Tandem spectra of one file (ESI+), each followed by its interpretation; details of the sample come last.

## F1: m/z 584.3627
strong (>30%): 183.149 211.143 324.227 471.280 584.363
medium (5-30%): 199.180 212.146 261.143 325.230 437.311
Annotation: Likely formula C28H49N5O8 ([M+H]+, ion C28H50N5O8+). Likely class: Polypeptides. Observed at 4.1 min.
Assigned peaks: 183.149 C10H19N2O+ | 199.180 C11H23N2O+ | 211.143 C11H19N2O2+ | 324.227 C17H30N3O3+ | 471.280 C22H39N4O7+ | 584.363 C28H50N5O8+ (precursor)

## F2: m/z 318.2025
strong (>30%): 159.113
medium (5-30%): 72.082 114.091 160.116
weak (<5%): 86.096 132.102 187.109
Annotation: Likely formula C14H27N3O5 ([M+H]+, ion C14H28N3O5+). Likely class: Carboxylic acids and derivatives. Observed at 2.5 min.
Assigned peaks: 114.091 C6H12NO+ | 159.113 C7H15N2O2+
Possible structures for C14H27N3O5 [M+H]+ (probability): Ser-Val-Leu, CC(C)CC(NC(=O)C(NC(=O)C(N)CO)C(C)C)C(=O)O (15%) | Ser-Val-Ile, CCC(C)C(NC(=O)C(NC(=O)C(N)CO)C(C)C)C(=O)O (12%) | something else (73%)

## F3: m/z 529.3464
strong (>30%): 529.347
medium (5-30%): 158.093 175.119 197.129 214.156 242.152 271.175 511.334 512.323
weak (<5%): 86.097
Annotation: Likely formula C23H44N8O6 ([M+H]+, ion C23H45N8O6+). Likely class: Polypeptides. Observed at 1.6 min.
Assigned peaks: 86.097 C5H12N+ | 175.119 C6H15N4O2+ | 197.129 C10H17N2O2+ | 214.156 C10H20N3O2+ | 271.175 C10H21N7O2+• | 511.334 C23H43N8O5+ (loss of H2O) | 529.347 C23H45N8O6+ (precursor)

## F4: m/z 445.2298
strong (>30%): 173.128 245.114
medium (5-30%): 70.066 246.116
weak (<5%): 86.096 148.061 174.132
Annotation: Likely formula C19H32N4O8 ([M+H]+, ion C19H33N4O8+). Likely class: Polypeptides. Observed at 1.6 min.
Assigned peaks: 70.066 C4H8N+ | 173.128 C8H17N2O2+ | 245.114 C10H17N2O5+

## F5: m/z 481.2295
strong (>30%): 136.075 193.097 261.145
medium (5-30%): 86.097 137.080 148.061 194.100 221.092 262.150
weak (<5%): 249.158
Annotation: Composition C22H33N4O8+; not identified further. Observed at 3.0 min.
Assigned peaks: 86.097 C5H12N+ | 136.075 C8H10NO+ | 148.061 C5H10NO4+ | 193.097 C10H13N2O2+ | 221.092 C11H13N2O3+ | 261.145 C11H21N2O5+

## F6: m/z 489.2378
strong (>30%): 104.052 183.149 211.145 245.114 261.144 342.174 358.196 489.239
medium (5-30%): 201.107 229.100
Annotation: Likely formula C21H36N4O7S ([M+H]+, ion C21H37N4O7S+). Likely class: Polypeptides. Observed at 3.1 min.
Assigned peaks: 104.052 C4H10NS+ | 183.149 C10H19N2O+ | 201.107 C9H17N2OS+ | 211.145 C11H19N2O2+ | 245.114 C10H17N2O5+ | 261.144 C11H21N2O5+ | 342.174 C17H28NO4S+ | 489.239 C21H37N4O7S+ (precursor)
Possible structures for C21H36N4O7S [M+H]+ (probability): CSCCC(N)C(=O)N1CCCC1C(=O)NC(CC(C)C)C(=O)NC(CCC(=O)O)C(=O)O (in silico) (9%) | CCC(C)C(NC(=O)C1CCCN1C(=O)C(N)CCSC)C(=O)NC(CCC(=O)O)C(=O)O (in silico) (4%) | something else (87%)

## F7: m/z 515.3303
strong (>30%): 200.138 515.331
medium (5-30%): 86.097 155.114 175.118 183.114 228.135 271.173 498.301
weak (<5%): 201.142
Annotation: Likely formula C22H42N8O6 ([M+H]+, ion C22H43N8O6+). Likely class: Polypeptides. Observed at 2.0 min.
Assigned peaks: 86.097 C5H12N+ | 175.118 C6H15N4O2+ | 183.114 C9H15N2O2+ | 228.135 C10H18N3O3+ | 271.173 C7H23N6O5+ | 498.301 C22H40N7O6+ (loss of NH3) | 515.331 C22H43N8O6+ (precursor)

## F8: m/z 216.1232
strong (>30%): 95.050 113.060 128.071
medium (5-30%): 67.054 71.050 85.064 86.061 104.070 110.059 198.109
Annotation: Likely formula C10H17NO4 ([M+H]+, ion C10H18NO4+). Likely class: Carboxylic acids and derivatives. Observed at 2.1 min.
Assigned peaks: 67.054 C5H7+ | 71.050 C4H7O+ | 85.064 C5H9O+ | 86.061 C4H8NO+ | 95.050 C6H7O+ | 104.070 C4H10NO2+ | 110.059 C6H8NO+ | 113.060 C6H9O2+ | 128.071 C6H10NO2+ (loss of C4H8O2)
Possible structures for C10H17NO4 [M+H]+ (probability): Fuscoatramide, CC(=CC(=O)NCCCC(=O)O)CCO (22%) | CC(=O)CCCC(=O)NCCCC(=O)O (in silico) (5%) | something else (73%)

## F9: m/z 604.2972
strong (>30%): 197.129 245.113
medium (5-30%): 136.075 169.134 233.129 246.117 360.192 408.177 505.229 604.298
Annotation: Likely formula C29H41N5O9 ([M+H]+, ion C29H42N5O9+). Likely class: Polypeptides. Observed at 3.2 min.
Assigned peaks: 136.075 C8H10NO+ | 169.134 C9H17N2O+ | 197.129 C10H17N2O2+ | 233.129 C13H17N2O2+ | 245.113 C10H17N2O5+ | 360.192 C19H26N3O4+ | 408.177 C19H26N3O7+ | 505.229 C24H33N4O8+ (loss of C5H9NO) | 604.298 C29H42N5O9+ (precursor)
Possible structures for C29H41N5O9 [M+H]+ (probability): CC(C)C(N)C(=O)N1CCCC1C(=O)NC(Cc1ccc(O)cc1)C(=O)N1CCCC1C(=O)NC(CCC(=O)O)C(=O)O (in silico) (22%) | something else (78%)

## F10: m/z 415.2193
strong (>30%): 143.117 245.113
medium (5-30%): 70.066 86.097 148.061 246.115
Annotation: Likely formula C18H30N4O7 ([M+H]+, ion C18H31N4O7+). Likely class: Polypeptides. Observed at 2.0 min.
Assigned peaks: 86.097 C5H12N+ | 143.117 C7H15N2O+ | 148.061 C5H10NO4+ | 245.113 C10H17N2O5+

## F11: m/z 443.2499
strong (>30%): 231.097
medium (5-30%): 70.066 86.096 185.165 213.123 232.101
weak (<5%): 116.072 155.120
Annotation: Likely formula C20H34N4O7 ([M+H]+, ion C20H35N4O7+). Observed at 1.4 min.
Assigned peaks: 70.066 C4H8N+ | 86.096 C5H12N+ | 185.165 C10H21N2O+ | 213.123 C10H17N2O3+ | 231.097 C9H15N2O5+
Possible structures for C20H34N4O7 [M+H]+ (probability): CCC(C)C(N)C(=O)NC(C(=O)N1CCCC1C(=O)NC(CC(=O)O)C(=O)O)C(C)C (in silico) (7%) | CC(C)CC(N)C(=O)NC(C(=O)N1CCCC1C(=O)NC(CC(=O)O)C(=O)O)C(C)C (in silico) (6%) | something else (87%)

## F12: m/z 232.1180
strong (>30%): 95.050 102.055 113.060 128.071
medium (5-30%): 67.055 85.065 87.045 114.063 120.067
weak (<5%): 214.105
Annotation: Likely formula C10H17NO5 ([M+H]+, ion C10H18NO5+). Observed at 1.7 min.
Assigned peaks: 67.055 C5H7+ | 85.065 C5H9O+ | 87.045 C4H7O2+ | 95.050 C6H7O+ | 102.055 C4H8NO2+ | 113.060 C6H9O2+ | 128.071 C6H10NO2+
Possible structures for C10H17NO5 [M+H]+ (probability): CC(=CC(=O)N(O)CCCC(=O)O)CCO (in silico) (18%) | something else (82%)

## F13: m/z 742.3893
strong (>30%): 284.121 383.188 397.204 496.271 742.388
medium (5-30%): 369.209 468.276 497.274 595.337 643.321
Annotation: Level 4: C41H49F2N7O4 | [M+H]+. Observed at 3.5 min.

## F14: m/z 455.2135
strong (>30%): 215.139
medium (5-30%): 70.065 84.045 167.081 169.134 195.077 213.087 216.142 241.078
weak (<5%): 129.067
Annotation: Composition C20H31N4O8+; not identified further. Likely class: Polypeptides. Observed at 2.6 min.
Assigned peaks: 70.065 C4H8N+ | 84.045 C4H6NO+ | 129.067 C5H9N2O2+ | 167.081 C8H11N2O2+ | 169.134 C9H17N2O+ | 195.077 C9H11N2O3+ | 213.087 C9H13N2O4+ | 215.139 C10H19N2O3+ | 241.078 C5H13N4O7+

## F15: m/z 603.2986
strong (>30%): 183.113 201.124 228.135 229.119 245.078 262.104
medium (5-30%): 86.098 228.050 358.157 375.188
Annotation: Likely formula C25H42N6O11 ([M+H]+, ion C25H43N6O11+). Observed at 2.1 min.
Assigned peaks: 183.113 C9H15N2O2+ | 201.124 C9H17N2O3+ | 228.050 C9H10NO6+ | 228.135 C10H18N3O3+ | 262.104 C9H16N3O6+ | 358.157 C10H24N5O9+

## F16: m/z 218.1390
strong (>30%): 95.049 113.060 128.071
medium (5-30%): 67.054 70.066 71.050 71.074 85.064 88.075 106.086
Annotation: Composition C10H20NO4+; not identified further. Observed at 1.7 min.
Assigned peaks: 67.054 C5H7+ | 85.064 C5H9O+ | 88.075 C4H10NO+ | 95.049 C6H7O+ | 106.086 C4H12NO2+ | 113.060 C6H9O2+ | 128.071 C6H10NO2+ (loss of C4H10O2)

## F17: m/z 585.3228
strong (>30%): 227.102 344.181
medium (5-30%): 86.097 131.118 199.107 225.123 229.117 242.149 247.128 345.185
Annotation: Likely formula C26H44N6O9 ([M+H]+, ion C26H45N6O9+). Likely class: Carboxylic acids and derivatives. Observed at 3.3 min.
Assigned peaks: 86.097 C5H12N+ | 131.118 C6H15N2O+ | 199.107 C9H15N2O3+ | 225.123 C11H17N2O3+ | 227.102 C10H15N2O4+ | 229.117 C10H17N2O4+ | 242.149 C11H20N3O3+ | 247.128 C10H19N2O5+ | 344.181 C15H26N3O6+
Possible structures for C26H44N6O9 [M+H]+ (probability): CC(C)CC(N)C(=O)NC(CCC(N)=O)C(=O)N1CCCC1C(=O)NC(CCC(=O)O)C(=O)NC(C(=O)O)C(C)C (in silico) (11%) | CCC(C)C(N)C(=O)NC(CCC(N)=O)C(=O)N1CCCC1C(=O)NC(CCC(=O)O)C(=O)NC(C(=O)O)C(C)C (in silico) (7%) | something else (82%)

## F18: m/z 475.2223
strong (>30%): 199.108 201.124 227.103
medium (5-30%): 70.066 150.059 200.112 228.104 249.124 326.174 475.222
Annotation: Likely formula C20H34N4O7S ([M+H]+, ion C20H35N4O7S+). Likely class: Polypeptides. Observed at 2.5 min.
Assigned peaks: 70.066 C4H8N+ | 150.059 C5H12NO2S+ | 199.108 C9H15N2O3+ | 201.124 C9H17N2O3+ | 227.103 C10H15N2O4+ | 249.124 C13H17N2O3+ | 326.174 C12H28N3O5S+ | 475.222 C20H35N4O7S+ (precursor)
Possible structures for C20H34N4O7S [M+H]+ (probability): CSCCC(NC(=O)C(NC(=O)C(CCC(=O)O)NC(=O)C1CCCN1)C(C)C)C(=O)O (in silico) (23%) | something else (77%)

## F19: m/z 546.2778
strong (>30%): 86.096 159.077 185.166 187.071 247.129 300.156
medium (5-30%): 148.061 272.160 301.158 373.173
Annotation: Likely formula C23H39N5O10 ([M+H]+, ion C23H40N5O10+). Observed at 2.2 min.
Assigned peaks: 86.096 C5H12N+ | 159.077 C6H11N2O3+ | 185.166 C10H21N2O+ | 187.071 C7H11N2O4+ | 247.129 C10H19N2O5+ | 272.160 C12H22N3O4+ | 300.156 C13H22N3O5+

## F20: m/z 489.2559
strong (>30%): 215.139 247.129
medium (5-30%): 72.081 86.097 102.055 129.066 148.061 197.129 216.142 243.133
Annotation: Likely formula C21H36N4O9 ([M+H]+, ion C21H37N4O9+). Likely class: Polypeptides. Observed at 1.6 min.
Assigned peaks: 72.081 C4H10N+ | 86.097 C5H12N+ | 102.055 C4H8NO2+ | 129.066 C5H9N2O2+ | 148.061 C5H10NO4+ | 197.129 C10H17N2O2+ | 215.139 C10H19N2O3+ | 243.133 C11H19N2O4+ | 247.129 C10H19N2O5+
Possible structures for C21H36N4O9 [M+H]+ (probability): CC(C)CC(NC(=O)C(N)CCC(=O)O)C(=O)NC(C(=O)NC(CCC(=O)O)C(=O)O)C(C)C (in silico) (6%) | CCC(C)C(NC(=O)C(N)CCC(=O)O)C(=O)NC(C(=O)NC(CCC(=O)O)C(=O)O)C(C)C (in silico) (4%) | something else (90%)

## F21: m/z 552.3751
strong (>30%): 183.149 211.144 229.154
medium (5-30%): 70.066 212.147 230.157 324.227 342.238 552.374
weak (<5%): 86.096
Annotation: Likely formula C28H49N5O6 ([M+H]+, ion C28H50N5O6+). Likely class: Carboxylic acids and derivatives. Observed at 4.5 min.
Assigned peaks: 70.066 C4H8N+ | 86.096 C5H12N+ | 183.149 C10H19N2O+ | 211.144 C11H19N2O2+ | 229.154 C11H21N2O3+ | 324.227 C17H30N3O3+ | 342.238 C17H32N3O4+ | 552.374 C28H50N5O6+ (precursor)
Possible structures for C28H49N5O6 [M+H]+ (probability): CC(C)CC(N)C(=O)N1CCCC1C(=O)NC(CC(C)C)C(=O)N1CCCC1C(=O)NC(CC(C)C)C(=O)O (33%) | CCC(C)C(N)C(=O)N1CCCC1C(=O)NC(C(=O)N1CCCC1C(=O)NC(C(=O)O)C(C)CC)C(C)CC (in silico) (10%) | something else (57%)

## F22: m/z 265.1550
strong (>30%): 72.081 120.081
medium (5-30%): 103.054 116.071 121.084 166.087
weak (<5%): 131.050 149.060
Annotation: Composition C14H21N2O3+; not identified further. Likely class: Carboxylic acids and derivatives. Observed at 2.1 min.
Assigned peaks: 72.081 C4H10N+ | 103.054 C8H7+ | 116.071 C5H10NO2+ | 166.087 C9H12NO2+ (loss of C5H9NO)

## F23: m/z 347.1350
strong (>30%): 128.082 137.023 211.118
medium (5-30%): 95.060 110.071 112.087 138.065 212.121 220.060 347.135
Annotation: Likely formula C16H18N4O5 ([M+H]+, ion C16H19N4O5+). Likely class: Carboxylic acids and derivatives. Observed at 3.0 min.
Assigned peaks: 95.060 C5H7N2+ | 110.071 C5H8N3+ | 112.087 C5H10N3+ | 128.082 C5H10N3O+ | 137.023 C7H5O3+ | 138.065 C6H8N3O+ | 211.118 C9H15N4O2+ | 220.060 C11H10NO4+ | 347.135 C16H19N4O5+ (precursor)
Possible structures for C16H18N4O5 [M+H]+ (probability): CC1OC(c2cccc(O)c2O)=NC1C(=O)N(O)CCc1c[nH]cn1 (30%) | OPV, CC1ON(CCc2cnc[nH]2)C(=O)C1NC(=O)c1cccc(O)c1O (23%) | something else (47%)

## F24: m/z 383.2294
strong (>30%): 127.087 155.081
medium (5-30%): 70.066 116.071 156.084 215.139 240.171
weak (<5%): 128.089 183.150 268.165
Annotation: Likely formula C18H30N4O5 ([M+H]+, ion C18H31N4O5+). Observed at 3.2 min.
Assigned peaks: 70.066 C4H8N+ | 116.071 C5H10NO2+ | 127.087 C6H11N2O+ | 155.081 C7H11N2O2+ | 183.150 C10H19N2O+ | 215.139 C10H19N2O3+ | 240.171 C12H22N3O2+
Possible structures for C18H30N4O5 [M+H]+ (probability): CCC(C)C(NC(=O)C1CCCN1C(=O)CN)C(=O)N1CCCC1C(=O)O (18%) | CC(C)CC(NC(=O)C1CCCN1C(=O)CN)C(=O)N1CCCC1C(=O)O (in silico) (8%) | something else (74%)

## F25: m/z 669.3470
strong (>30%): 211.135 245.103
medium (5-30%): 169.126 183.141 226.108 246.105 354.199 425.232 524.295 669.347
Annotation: Formula C37H42F2N8O2 ([M+H]+), rings plus double bonds: 20. No structure assigned. Observed at 3.7 min.
Assigned peaks: 169.126 C5H15F2N4+ | 183.141 C6H17F2N4+ | 211.135 C10H16FN4+ | 226.108 C12H12N5+ | 245.103 C12H13N4O2+ | 669.347 C37H43F2N8O2+ (precursor)

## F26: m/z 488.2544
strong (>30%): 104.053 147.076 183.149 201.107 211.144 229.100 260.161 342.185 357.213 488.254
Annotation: Likely formula C21H37N5O6S ([M+H]+, ion C21H38N5O6S+). Likely class: Polypeptides. Observed at 2.8 min.
Assigned peaks: 104.053 C4H10NS+ | 147.076 C5H11N2O3+ | 183.149 C10H19N2O+ | 211.144 C11H19N2O2+ | 260.161 C11H22N3O4+ | 342.185 C16H28N3O3S+ | 357.213 C16H29N4O5+ | 488.254 C21H38N5O6S+ (precursor)
Possible structures for C21H37N5O6S [M+H]+ (probability): CSCCC(N)C(=O)N1CCCC1C(=O)NC(CC(C)C)C(=O)NC(CCC(N)=O)C(=O)O (in silico) (11%) | CCC(C)C(NC(=O)C1CCCN1C(=O)C(N)CCSC)C(=O)NC(CCC(N)=O)C(=O)O (in silico) (6%) | something else (83%)

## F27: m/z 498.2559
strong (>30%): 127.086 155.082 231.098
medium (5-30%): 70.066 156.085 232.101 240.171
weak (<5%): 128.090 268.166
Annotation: Composition C22H36N5O8+; not identified further. Likely class: Polypeptides. Observed at 3.0 min.
Assigned peaks: 70.066 C4H8N+ | 127.086 C6H11N2O+ | 155.082 C7H11N2O2+ | 231.098 C9H15N2O5+ | 240.171 C12H22N3O2+ | 268.166 C13H22N3O3+

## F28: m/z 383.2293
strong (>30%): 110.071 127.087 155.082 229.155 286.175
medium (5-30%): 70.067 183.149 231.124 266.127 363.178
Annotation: Likely formula C18H30N4O5 ([M+H]+, ion C18H31N4O5+). Likely class: Polypeptides. Observed at 2.7 min.
Assigned peaks: 110.071 C5H8N3+ | 127.087 C6H11N2O+ | 155.082 C7H11N2O2+ | 183.149 C10H19N2O+ | 229.155 C11H21N2O3+ | 231.124 C14H17NO2+• | 266.127 C13H18N2O4+• | 286.175 C13H24N3O4+ (loss of C5H7NO)

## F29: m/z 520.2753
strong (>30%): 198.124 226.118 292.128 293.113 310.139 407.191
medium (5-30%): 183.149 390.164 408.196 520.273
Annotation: Likely formula C25H37N5O7 ([M+H]+, ion C25H38N5O7+). Observed at 3.3 min.
Assigned peaks: 183.149 C10H19N2O+ | 198.124 C9H16N3O2+ | 226.118 C10H16N3O3+ | 292.128 C14H18N3O4+ | 293.113 C14H17N2O5+ | 310.139 C14H20N3O5+ | 390.164 C19H24N3O6+ | 407.191 C19H27N4O6+ | 520.273 C25H38N5O7+ (precursor)
Possible structures for C25H37N5O7 [M+H]+ (probability): CCC(C)C(N)C(=O)N1CCCC1C(=O)NC(CCC(N)=O)C(=O)NC(Cc1ccc(O)cc1)C(=O)O (in silico) (12%) | CC(C)CC(N)C(=O)N1CCCC1C(=O)NC(CCC(N)=O)C(=O)NC(Cc1ccc(O)cc1)C(=O)O (in silico) (4%) | something else (84%)

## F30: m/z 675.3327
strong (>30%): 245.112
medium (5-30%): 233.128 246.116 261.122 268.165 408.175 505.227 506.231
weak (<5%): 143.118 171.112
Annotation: Likely formula C32H46N6O10 ([M+H]+, ion C32H47N6O10+). Observed at 3.3 min.
Assigned peaks: 233.128 C13H17N2O2+ | 245.112 C10H17N2O5+ | 261.122 C14H17N2O3+ | 268.165 C13H22N3O3+

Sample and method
Source given for the study: food metagenome
Instrument: maXis
Extract: ethanol
Material: food and beverage
Method: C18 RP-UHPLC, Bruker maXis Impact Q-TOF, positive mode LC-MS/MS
Data set: Global Foodomics dataset 3500
